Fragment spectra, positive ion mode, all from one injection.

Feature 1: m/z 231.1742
(67.0548 22) C5H7+ (C11H16O lost)
(71.0498 44) C4H7O+ (C12H16 lost)
(79.0547 13) C6H7+ (C10H16O lost)
(81.0704 20) C6H9+ (C10H14O lost)
(91.0546 17) C7H7+ (C9H16O lost)
(93.0703 14) C7H9+ (C9H14O lost)
(95.0860 16) C7H11+ (C9H12O lost)
(97.0653 11) C6H9O+ (C10H14 lost)
(105.0703 23) C8H9+ (C8H14O lost)
(107.0861 8) C8H11+ (C8H12O lost)
(109.1016 9) C8H13+ (C8H10O lost)
(117.0700 19) C9H9+ (C7H14O lost)
(119.0857 24) C9H11+ (C7H12O lost)
(121.1014 18) C9H13+ (C7H10O lost)
(123.0805 11) C8H11O+ (C8H12 lost)
(123.1167 10) C9H15+ (C7H8O lost)
(129.0699 10) C10H9+ (C6H14O lost)
(131.0856 14) C10H11+ (C6H12O lost)
(133.1013 30) C10H13+ (C6H10O lost)
(135.0806 7) C9H11O+ (C7H12 lost)
(135.1166 8) C10H15+ (C6H8O lost)
(143.0855 18) C11H11+ (C5H12O lost)
(145.1012 99) C11H13+ (C5H10O lost)
(147.1168 49) C11H15+ (C5H8O lost)
(149.0962 8) C10H13O+ (C6H10 lost)
(157.1014 23) C12H13+ (C4H10O lost)
(159.1165 16) C12H15+ (C4H8O lost)
(161.0960 8) C11H13O+ (C5H10 lost)
(161.1322 12) C12H17+ (C4H6O lost)
(171.1166 42) C13H15+ (C3H8O lost)
(173.1329 8) C13H17+ (C3H6O lost)
(185.1316 7)
(187.1478 8) C14H19+ (C2H4O lost)
(203.1791 7) C15H23+ (CO lost)
(213.1639 53) C16H21+ (H2O lost)
(231.1743 100) C16H23O+ (precursor)
Assignment: Ion formula C16H23O+; adduct and structure open. Estimated probability 1.00. Eluted at 8.9 min.

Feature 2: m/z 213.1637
(55.0549 5) C4H7+ (C12H14 lost)
(57.0705 3) C4H9+ (C12H12 lost)
(67.0548 6) C5H7+ (C11H14 lost)
(69.0704 6) C5H9+ (C11H12 lost)
(71.0502 3)
(79.0547 5) C6H7+ (C10H14 lost)
(81.0704 9) C6H9+ (C10H12 lost)
(83.0860 4) C6H11+ (C10H10 lost)
(87.0441 2)
(88.0762 17)
(91.0546 2)
(93.0700 6) C7H9+ (C9H12 lost)
(95.0859 5) C7H11+ (C9H10 lost)
(97.1015 5) C7H13+ (C9H8 lost)
(103.8962 2)
(105.0704 5) C8H9+ (C8H12 lost)
(107.0859 3) C8H11+ (C8H10 lost)
(117.0701 8) C9H9+ (C7H12 lost)
(119.0858 3) C9H11+ (C7H10 lost)
(125.1353 2)
(128.0625 2)
(128.9490 2)
(129.0701 27) C10H9+ (C6H12 lost)
(131.0860 11) C10H11+ (C6H10 lost)
(133.1013 8) C10H13+ (C6H8 lost)
(135.1175 3) C10H15+ (C6H6 lost)
(143.0855 33) C11H11+ (C5H10 lost)
(145.1015 6) C11H13+ (C5H8 lost)
(157.1012 61) C12H13+ (C4H8 lost)
(159.1171 5) C12H15+ (C4H6 lost)
(170.1092 4)
(171.1168 59) C13H15+ (C3H6 lost)
(180.9382 2)
(185.1326 10) C14H17+ (C2H4 lost)
(213.1637 100) C16H21+ (precursor)
Assignment: Ion formula C16H21+; adduct and structure open. Estimated probability 1.00. Co-elutes with scan 1, which gives this ion as a fragment: possibly formed in the source. Eluted at 8.9 min.

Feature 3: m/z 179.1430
(55.0550 20) C4H7+ (C8H12O lost)
(59.0499 10) C3H7O+ (C9H12 lost)
(67.0549 38) C5H7+ (C7H12O lost)
(69.0705 15) C5H9+ (C7H10O lost)
(71.0497 4) C4H7O+ (C8H12 lost)
(79.0548 28) C6H7+ (C6H12O lost)
(81.0704 88) C6H9+ (C6H10O lost)
(83.0496 12) C5H7O+ (C7H12 lost)
(83.0861 20) C6H11+ (C6H8O lost)
(85.0651 5) C5H9O+ (C7H10 lost)
(91.0547 30) C7H7+ (C5H12O lost)
(93.0704 33) C7H9+ (C5H10O lost)
(95.0494 7) C6H7O+ (C6H12 lost)
(95.0859 87) C7H11+ (C5H8O lost)
(97.0652 14) C6H9O+ (C6H10 lost)
(99.0810 9) C6H11O+ (C6H8 lost)
(105.0704 42) C8H9+ (C4H10O lost)
(107.0857 17) C8H11+ (C4H8O lost)
(109.0286 4)
(109.0649 11) C7H9O+ (C5H10 lost)
(109.1016 13) C8H13+ (C4H6O lost)
(111.0807 7) C7H11O+ (C5H8 lost)
(113.0966 10) C7H13O+ (C5H6 lost)
(119.0857 57) C9H11+ (C3H8O lost)
(121.1015 20) C9H13+ (C3H6O lost)
(123.0805 17) C8H11O+ (C4H8 lost)
(133.1016 37) C10H13+ (C2H6O lost)
(135.1166 21) C10H15+ (C2H4O lost)
(137.0962 10) C9H13O+ (C3H6 lost)
(137.1327 6) C10H17+ (C2H2O lost)
(151.1122 6) C10H15O+ (C2H4 lost)
(161.0967 17)
(161.1324 82) C12H17+ (H2O lost)
(164.0405 5)
(171.0142 11)
(179.1431 100) C12H19O+ (precursor)
Assignment: Ion formula C12H19O+; adduct and structure open. Estimated probability 1.00. Eluted at 8.9 min.

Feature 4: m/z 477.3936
(81.0704 31) C6H9+
(85.0659 4)
(93.0704 12) C7H9+
(95.0859 18) C7H11+
(105.0704 10) C8H9+
(107.0858 21) C8H11+
(109.1015 13) C8H13+
(119.0857 9) C9H11+
(121.1014 17) C9H13+
(123.1166 3)
(133.1014 14) C10H13+
(135.1169 6) C10H15+
(147.1168 21) C11H15+
(149.1324 34) C11H17+
(161.1324 15) C12H17+
(163.1482 86) C12H19+
(175.1489 4)
(177.1643 4)
(203.1793 100) C15H23+
(220.1918 7)
(220.2137 5)
(221.1904 23) C15H25O+
(232.1105 4)
(350.1263 3)
(354.9156 3)
Assignment: Ion formula C30H53O4+; adduct and structure open. Estimated probability 0.99. Eluted at 8.9 min.

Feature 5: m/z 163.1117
(53.0209 2)
(55.0548 7) C4H7+ (C7H8O lost)
(57.0704 6) C4H9+ (C7H6O lost)
(67.0548 4) C5H7+ (C6H8O lost)
(69.0340 9) C4H5O+ (C7H10 lost)
(69.0705 12) C5H9+ (C6H6O lost)
(78.1030 2)
(79.0548 19) C6H7+ (C5H8O lost)
(80.9455 25)
(81.0704 39) C6H9+ (C5H6O lost)
(83.0494 5) C5H7O+ (C6H8 lost)
(83.0858 6) C6H11+ (C5H4O lost)
(91.0547 10) C7H7+ (C4H8O lost)
(93.0703 45) C7H9+ (C4H6O lost)
(95.0500 2)
(95.0860 19) C7H11+ (C4H4O lost)
(98.9560 7)
(105.0339 2)
(105.0701 14) C8H9+ (C3H6O lost)
(106.9667 6)
(107.0858 100) C8H11+ (C3H4O lost)
(116.9664 34)
(117.0701 7) C9H9+ (C2H6O lost)
(119.0858 9) C9H11+ (C2H4O lost)
(121.0653 14) C8H9O+ (C3H6 lost)
(121.0746 3)
(121.1013 47) C9H13+ (C2H2O lost)
(123.0804 4) C8H11O+ (C3H4 lost)
(124.9773 5)
(130.0776 4)
(135.0803 8) C9H11O+ (C2H4 lost)
(135.1168 43) C10H15+ (CO lost)
(139.9822 69)
(145.1012 29) C11H13+ (H2O lost)
(155.0191 2)
(163.1117 83) C11H15O+ (precursor)
Assignment: Ion formula C11H15O+; adduct and structure open. Estimated probability 1.00. Eluted at 9.0 min.

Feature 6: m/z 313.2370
(55.0549 30) C4H7+
(67.0548 55) C5H7+
(69.0705 19) C5H9+
(71.0497 20) C4H7O+
(79.0548 23) C6H7+
(81.0704 49) C6H9+
(83.0860 18) C6H11+
(85.0654 10) C5H9O+
(91.0547 36) C7H7+
(93.0703 31) C7H9+
(95.0497 11) C6H7O+
(95.0859 42) C7H11+
(97.0652 11) C6H9O+
(97.1015 44) C7H13+
(105.0702 20) C8H9+
(107.0858 36) C8H11+
(109.1014 59) C8H13+
(119.0857 41) C9H11+ (C9H22O4 lost)
(121.1013 20) C9H13+ (C9H20O4 lost)
(123.1170 15) C9H15+ (C9H18O4 lost)
(125.0962 33) C8H13O+ (C10H20O3 lost)
(133.1012 100) C10H13+ (C8H20O4 lost)
(135.1168 42) C10H15+ (C8H18O4 lost)
(137.0961 13) C9H13O+ (C9H20O3 lost)
(147.1168 11) C11H15+ (C7H18O4 lost)
(149.1324 11) C11H17+ (C7H16O4 lost)
(151.1117 33) C10H15O+ (C8H18O3 lost)
(153.1274 10) C10H17O+ (C8H16O3 lost)
(161.0960 26) C11H13O+ (C7H20O3 lost)
(161.1322 10) C12H17+ (C6H16O4 lost)
(175.1478 12)
(179.1067 12)
(193.1584 9)
(253.2159 19)
(259.2054 13) C18H27O+ (3 H2O lost)
(277.2159 25) C18H29O2+ (2 H2O lost)
Assignment: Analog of FA 18:2;O; mass difference +15.9949, +O. So [M+H]+ of C18H32O4. Reads as an extra oxygen (hydroxylated or oxidized form). The formula is firmer than the structure. Eluted at 9.0 min.

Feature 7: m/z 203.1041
(53.9803 2)
(55.0547 3) C4H7+ (C7H9NaO2 lost)
(56.9668 2)
(57.0707 3) C4H9+ (C7H7NaO2 lost)
(62.0815 2)
(67.0549 14) C5H7+ (C6H9NaO2 lost)
(69.0703 9) C5H9+ (C6H7NaO2 lost)
(79.0547 5) C6H7+ (C5H9NaO2 lost)
(81.0704 25) C6H9+ (C5H7NaO2 lost)
(83.0860 3) C6H11+ (C5H5NaO2 lost)
(91.0549 11) C7H7+ (C4H9NaO2 lost)
(93.0702 17) C7H9+ (C4H7NaO2 lost)
(95.0860 56) C7H11+ (C4H5NaO2 lost)
(105.0702 27) C8H9+ (C3H7NaO2 lost)
(107.0858 32) C8H11+ (C3H5NaO2 lost)
(109.1015 38) C8H13+ (C3H3NaO2 lost)
(119.0858 29) C9H11+ (C2H5NaO2 lost)
(121.1014 31) C9H13+ (C2H3NaO2 lost)
(123.1167 9) C9H15+ (C2HNaO2 lost)
(133.0647 4) C9H9O+ (C2H7NaO lost)
(133.1013 38) C10H13+ (CH3NaO2 lost)
(135.1167 7) C10H15+ (CHNaO2 lost)
(143.0860 3) C11H11+ (H5NaO2 lost)
(145.1008 8) C11H13+ (H3NaO2 lost)
(147.1168 49)
(157.1014 3)
(159.1160 4)
(161.0960 8) C11H13O+ (H3NaO lost)
(161.1327 22)
(175.1478 12)
(185.1318 7)
(203.1044 100) C11H16NaO2+ (precursor)
Assignment: Ion formula C11H16NaO2+; adduct and structure open. Estimated probability 0.91. Eluted at 9.0 min.

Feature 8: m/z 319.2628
(57.0704 26) C4H9+
(67.0548 23) C5H7+
(69.0705 55) C5H9+
(79.0546 17) C6H7+
(81.0704 100) C6H9+
(83.0863 26) C6H11+
(85.0653 20) C5H9O+
(93.0703 46) C7H9+
(95.0859 88) C7H11+
(97.0650 22) C6H9O+
(97.1016 18) C7H13+
(105.0703 36) C8H9+
(107.0858 69) C8H11+
(109.1015 82) C8H13+
(119.0856 35) C9H11+
(121.1013 71) C9H13+ (C12H22O2 lost)
(123.0811 31) C8H11O+ (C13H24O lost)
(123.1168 40) C9H15+ (C12H20O2 lost)
(133.1012 30) C10H13+ (C11H22O2 lost)
(135.1167 34) C10H15+ (C11H20O2 lost)
(137.0961 28) C9H13O+ (C12H22O lost)
(137.1326 16) C10H17+ (C11H18O2 lost)
(138.1041 24)
(145.1015 18) C11H13+ (C10H22O2 lost)
(147.1169 33) C11H15+ (C10H20O2 lost)
(149.0964 22) C10H13O+ (C11H22O lost)
(149.1325 27) C11H17+ (C10H18O2 lost)
(161.1329 31) C12H17+ (C9H18O2 lost)
(163.1117 21) C11H15O+ (C10H20O lost)
(163.1480 18) C12H19+ (C9H16O2 lost)
(175.1481 17) C13H19+ (C8H16O2 lost)
(189.1645 16) C14H21+ (C7H14O2 lost)
(191.1433 32) C13H19O+ (C8H16O lost)
(217.1963 17) C16H25+ (C5H10O2 lost)
(273.2574 49) C20H33+ (CH2O2 lost)
(301.2531 23) C21H33O+ (H2O lost)
Assignment: Ion formula C21H35O2+; adduct and structure open. Estimated probability 1.00. Eluted at 9.0 min.

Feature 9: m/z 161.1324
(55.0548 2)
(55.0735 1)
(59.0058 1)
(67.0549 8) C5H7+ (C7H10 lost)
(69.0704 4) C5H9+ (C7H8 lost)
(74.0973 1)
(78.9500 2)
(79.0547 8) C6H7+ (C6H10 lost)
(81.0703 13) C6H9+ (C6H8 lost)
(88.0216 3)
(91.0547 26) C7H7+ (C5H10 lost)
(93.0704 10) C7H9+ (C5H8 lost)
(95.0862 6) C7H11+ (C5H6 lost)
(105.0702 57) C8H9+ (C4H8 lost)
(107.0858 2)
(114.9714 2)
(117.0698 3) C9H9+ (C3H8 lost)
(119.0857 65) C9H11+ (C3H6 lost)
(131.0857 3) C10H11+ (C2H6 lost)
(133.0648 14)
(133.1012 52) C10H13+ (C2H4 lost)
(137.9864 4)
(143.0857 2)
(146.0728 2)
(159.1170 3)
(161.1323 100) C12H17+ (precursor)
Assignment: Ion formula C12H17+; adduct and structure open. Estimated probability 0.99. Co-elutes with scan 8, which gives this ion as a fragment: possibly formed in the source. Eluted at 9.1 min.

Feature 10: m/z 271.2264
(55.0549 35) C4H7+
(57.0705 22) C4H9+
(67.0549 28) C5H7+
(69.0705 100) C5H9+
(71.0862 8) C5H11+
(81.0704 56) C6H9+ (C10H22O3 lost)
(83.0861 67) C6H11+ (C10H20O3 lost)
(85.0651 8) C5H9O+ (C11H22O2 lost)
(91.0546 12) C7H7+ (C9H24O3 lost)
(93.0703 22) C7H9+ (C9H22O3 lost)
(95.0859 56) C7H11+ (C9H20O3 lost)
(97.0653 10) C6H9O+ (C10H22O2 lost)
(97.1016 60) C7H13+ (C9H18O3 lost)
(105.0702 16) C8H9+ (C8H22O3 lost)
(107.0859 20) C8H11+ (C8H20O3 lost)
(109.1014 37) C8H13+ (C8H18O3 lost)
(111.0807 8) C7H11O+ (C9H20O2 lost)
(111.1171 29) C8H15+ (C8H16O3 lost)
(119.0858 28) C9H11+ (C7H20O3 lost)
(121.1013 23) C9H13+ (C7H18O3 lost)
(123.1171 19) C9H15+ (C7H16O3 lost)
(133.1012 34) C10H13+ (C6H18O3 lost)
(135.1168 23) C10H15+ (C6H16O3 lost)
(137.0962 10) C9H13O+ (C7H18O2 lost)
(137.1325 13) C10H17+ (C6H14O3 lost)
(139.1119 9) C9H15O+ (C7H16O2 lost)
(147.1168 31) C11H15+ (C5H16O3 lost)
(149.1328 8) C11H17+ (C5H14O3 lost)
(151.1117 13)
(151.1481 11)
(161.1324 25)
(165.1271 13)
(175.1481 11) C13H19+ (C3H12O3 lost)
(179.1425 9)
(217.1951 50) C16H25+ (3 H2O lost)
(235.2057 22) C16H27O+ (2 H2O lost)
Assignment: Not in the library, but it fragments like 16-hydroxypalmitic acid (O=C(O)CCCCCCCCCCCCCCCO) offset by -2.0157 = -H2. Formula C16H30O3, [M+H]+. Probably two fewer hydrogens (one more ring or double bond); the site is not known. The link is tentative. Eluted at 9.1 min.

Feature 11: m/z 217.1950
(55.0549 6) C4H7+ (C12H18 lost)
(57.0706 8) C4H9+ (C12H16 lost)
(67.0549 13) C5H7+ (C11H18 lost)
(69.0704 6) C5H9+ (C11H16 lost)
(71.0862 3) C5H11+ (C11H14 lost)
(79.0548 12) C6H7+ (C10H18 lost)
(81.0704 23) C6H9+ (C10H16 lost)
(83.0860 5) C6H11+ (C10H14 lost)
(91.0547 21) C7H7+ (C9H18 lost)
(93.0703 19) C7H9+ (C9H16 lost)
(95.0859 26) C7H11+ (C9H14 lost)
(97.1018 3) C7H13+ (C9H12 lost)
(105.0702 25) C8H9+ (C8H16 lost)
(107.0858 17) C8H11+ (C8H14 lost)
(109.1015 20) C8H13+ (C8H12 lost)
(117.0697 1)
(119.0857 38) C9H11+ (C7H14 lost)
(121.1013 27) C9H13+ (C7H12 lost)
(123.1171 9) C9H15+ (C7H10 lost)
(131.0859 2) C10H11+ (C6H14 lost)
(133.1013 50) C10H13+ (C6H12 lost)
(135.1169 28) C10H15+ (C6H10 lost)
(137.1327 2)
(143.0851 1)
(145.1010 2)
(147.0801 1)
(147.1168 43) C11H15+ (C5H10 lost)
(149.1328 5) C11H17+ (C5H8 lost)
(157.1008 1)
(159.1163 2) C12H15+ (C4H10 lost)
(161.1325 38) C12H17+ (C4H8 lost)
(173.1326 1)
(175.1481 20) C13H19+ (C3H6 lost)
(189.1638 7) C14H21+ (C2H4 lost)
(199.1483 2)
(217.1951 100) C16H25+ (precursor)
Assignment: Ion formula C16H25+; adduct and structure open. Estimated probability 1.00. Possibly an in-source product of scan 10. Eluted at 9.1 min.

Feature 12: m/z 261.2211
(55.0549 9) C4H7+
(67.0548 9) C5H7+ (C13H22O lost)
(69.0705 12) C5H9+ (C13H20O lost)
(71.0497 15) C4H7O+ (C14H22 lost)
(79.0547 13) C6H7+ (C12H22O lost)
(81.0704 22) C6H9+ (C12H20O lost)
(83.0862 5) C6H11+ (C12H18O lost)
(85.0653 14) C5H9O+ (C13H20 lost)
(91.0549 6) C7H7+ (C11H22O lost)
(93.0703 42) C7H9+ (C11H20O lost)
(95.0860 25) C7H11+ (C11H18O lost)
(99.0810 9) C6H11O+ (C12H18 lost)
(105.0702 20) C8H9+ (C10H20O lost)
(107.0859 28) C8H11+ (C10H18O lost)
(109.1014 18) C8H13+ (C10H16O lost)
(119.0857 29) C9H11+ (C9H18O lost)
(121.1014 100) C9H13+ (C9H16O lost)
(123.1170 9) C9H15+ (C9H14O lost)
(131.0856 5) C10H11+ (C8H18O lost)
(133.1012 27) C10H13+ (C8H16O lost)
(135.1171 21) C10H15+ (C8H14O lost)
(137.0962 6) C9H13O+ (C9H16 lost)
(145.1007 12) C11H13+ (C7H16O lost)
(147.1169 15) C11H15+ (C7H14O lost)
(149.1326 6) C11H17+ (C7H12O lost)
(159.1168 15) C12H15+ (C6H14O lost)
(161.1320 9) C12H17+ (C6H12O lost)
(173.1328 22) C13H17+ (C5H12O lost)
(175.1481 48) C13H19+ (C5H10O lost)
(187.1480 10) C14H19+ (C4H10O lost)
(189.1633 5) C14H21+ (C4H8O lost)
(201.1633 5) C15H21+ (C3H8O lost)
(203.1792 11) C15H23+ (C3H6O lost)
(219.9243 6)
(243.2112 24) C18H27+ (H2O lost)
(261.2209 32) C18H29O+ (precursor)
Assignment: Ion formula C18H29O+; adduct and structure open. Class: Fatty Acyls. Estimated probability 1.00. Eluted at 9.1 min.

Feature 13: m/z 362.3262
(57.0705 10) C4H9+
(74.0970 100) C4H12N+
(85.9255 4)
(95.0600 4)
(95.1143 4)
(133.9222 3)
(142.8546 3)
(303.3268 4)
Assignment: Ion formula C20H44NO4+; adduct and structure open. Estimated probability 0.98. Eluted at 9.2 min.

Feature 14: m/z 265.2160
(55.0549 8) C4H7+
(57.0705 13) C4H9+
(67.0549 90) C5H7+ (C12H22O2 lost)
(69.0705 13) C5H9+ (C12H20O2 lost)
(71.0497 12) C4H7O+ (C13H22O lost)
(79.0549 10) C6H7+ (C11H22O2 lost)
(81.0704 100) C6H9+ (C11H20O2 lost)
(83.0861 11) C6H11+ (C11H18O2 lost)
(85.0653 16) C5H9O+ (C12H20O lost)
(91.0548 6) C7H7+ (C10H22O2 lost)
(93.0704 15) C7H9+ (C10H20O2 lost)
(95.0860 83) C7H11+ (C10H18O2 lost)
(97.1016 6) C7H13+ (C10H16O2 lost)
(99.0808 5) C6H11O+ (C11H18O lost)
(105.0702 6) C8H9+ (C9H20O2 lost)
(107.0859 12) C8H11+ (C9H18O2 lost)
(109.1015 43) C8H13+ (C9H16O2 lost)
(119.0858 6) C9H11+ (C8H18O2 lost)
(121.1015 14) C9H13+ (C8H16O2 lost)
(123.1170 22) C9H15+ (C8H14O2 lost)
(131.0858 8) C10H11+ (C7H18O2 lost)
(133.1012 6) C10H13+ (C7H16O2 lost)
(135.1169 12) C10H15+ (C7H14O2 lost)
(137.1325 11) C10H17+ (C7H12O2 lost)
(139.1119 8) C9H15O+ (C8H14O lost)
(145.1014 6) C11H13+ (C6H16O2 lost)
(147.1169 15) C11H15+ (C6H14O2 lost)
(149.0960 4) C10H13O+ (C7H16O lost)
(149.1325 8) C11H17+ (C6H12O2 lost)
(159.1169 7)
(161.1326 9) C12H17+ (C5H12O2 lost)
(163.1119 7) C11H15O+ (C6H14O lost)
(173.1327 6)
(229.1956 8) C17H25+ (2 H2O lost)
(247.2056 7) C17H27O+ (H2O lost)
(265.2173 17) C17H29O2+ (precursor)
Assignment: Ion formula C17H29O2+; adduct and structure open. Class: Fatty Acyls. Estimated probability 1.00. Eluted at 9.3 min.

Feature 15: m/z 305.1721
(51.9486 4)
(55.0551 3) C4H7+
(56.0479 3)
(67.0547 4) C5H7+
(69.0705 12) C5H9+
(77.9969 4)
(81.0703 14) C6H9+
(83.0859 4) C6H11+
(93.0703 12) C7H9+
(95.0643 4)
(95.0858 13) C7H11+
(105.0699 4) C8H9+
(107.0858 11) C8H11+ (C8H15NaO4 lost)
(109.1015 13) C8H13+ (C8H13NaO4 lost)
(119.0859 8) C9H11+ (C7H15NaO4 lost)
(121.1012 7) C9H13+ (C7H13NaO4 lost)
(123.1166 6) C9H15+ (C7H11NaO4 lost)
(133.1010 5) C10H13+ (C6H13NaO4 lost)
(157.9958 3)
(224.2486 6)
(287.2365 5)
(305.1726 100) C16H26NaO4+ (precursor)
Assignment: Ion formula C16H26NaO4+; adduct and structure open. Another ion of the same compound would help confirm this. Estimated probability 0.95. Eluted at 9.4 min.

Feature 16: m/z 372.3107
(57.0705 11) C4H9+
(70.0049 3)
(73.0472 13)
(74.0970 100) C4H12N+
(91.0578 27)
(217.9991 13)
(286.0105 16)
(295.9828 4)
(303.3301 7)
(337.9738 4)
(356.0720 5)
Assignment: Ion formula C21H42NO4+; adduct and structure open. Estimated probability 0.99. Eluted at 9.4 min.

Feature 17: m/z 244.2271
(53.0029 1)
(57.0706 45) C4H9+ (C10H21NO2 lost)
(61.0554 1)
(71.0861 29) C5H11+ (C9H19NO2 lost)
(76.0399 37) C2H6NO2+ (C12H24 lost)
(83.0856 1)
(85.1016 10) C6H13+ (C8H17NO2 lost)
(152.0299 1)
(198.2000 1)
(198.2216 55) C13H28N+ (CH2O2 lost)
(218.1428 4)
(244.2270 100) C14H30NO2+ (precursor)
Assignment: Level 2: C14H29NO2 | [M+H]+ | CCCCCCCCCCCCNCC(=O)O Chain, branch and double-bond positions are not determined. Eluted at 9.4 min.

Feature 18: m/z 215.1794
(55.0549 4) C4H7+ (C12H16 lost)
(57.0706 5) C4H9+ (C12H14 lost)
(67.0549 6) C5H7+ (C11H16 lost)
(69.0705 3) C5H9+ (C11H14 lost)
(74.0970 8)
(79.0550 5) C6H7+ (C10H16 lost)
(81.0704 7) C6H9+ (C10H14 lost)
(83.0859 4) C6H11+ (C10H12 lost)
(91.0547 8) C7H7+ (C9H16 lost)
(93.0702 6) C7H9+ (C9H14 lost)
(95.0859 7) C7H11+ (C9H12 lost)
(97.1013 5) C7H13+ (C9H10 lost)
(105.0701 8) C8H9+ (C8H14 lost)
(107.0857 7) C8H11+ (C8H12 lost)
(109.1018 3) C8H13+ (C8H10 lost)
(117.0697 10) C9H9+ (C7H14 lost)
(119.0856 9) C9H11+ (C7H12 lost)
(121.1015 7) C9H13+ (C7H10 lost)
(123.1172 3) C9H15+ (C7H8 lost)
(131.0858 30) C10H11+ (C6H12 lost)
(133.1013 16) C10H13+ (C6H10 lost)
(135.1167 6) C10H15+ (C6H8 lost)
(145.1014 23) C11H13+ (C5H10 lost)
(147.1164 8) C11H15+ (C5H8 lost)
(151.9621 2)
(159.1167 40) C12H15+ (C4H8 lost)
(171.1162 3)
(172.1248 2)
(173.1327 32) C13H17+ (C3H6 lost)
(187.1482 8) C14H19+ (C2H4 lost)
(215.1794 100) C16H23+ (precursor)
Assignment: Ion formula C16H23+; adduct and structure open. Estimated probability 1.00. Eluted at 9.5 min.

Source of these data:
Source: Mastigocladus laminosus SAG 4.840
MS platform: Q Exactive HF
Material: culture supernatant
Setting: shaking flask culture
Extract: solid phase extraction
Dataset: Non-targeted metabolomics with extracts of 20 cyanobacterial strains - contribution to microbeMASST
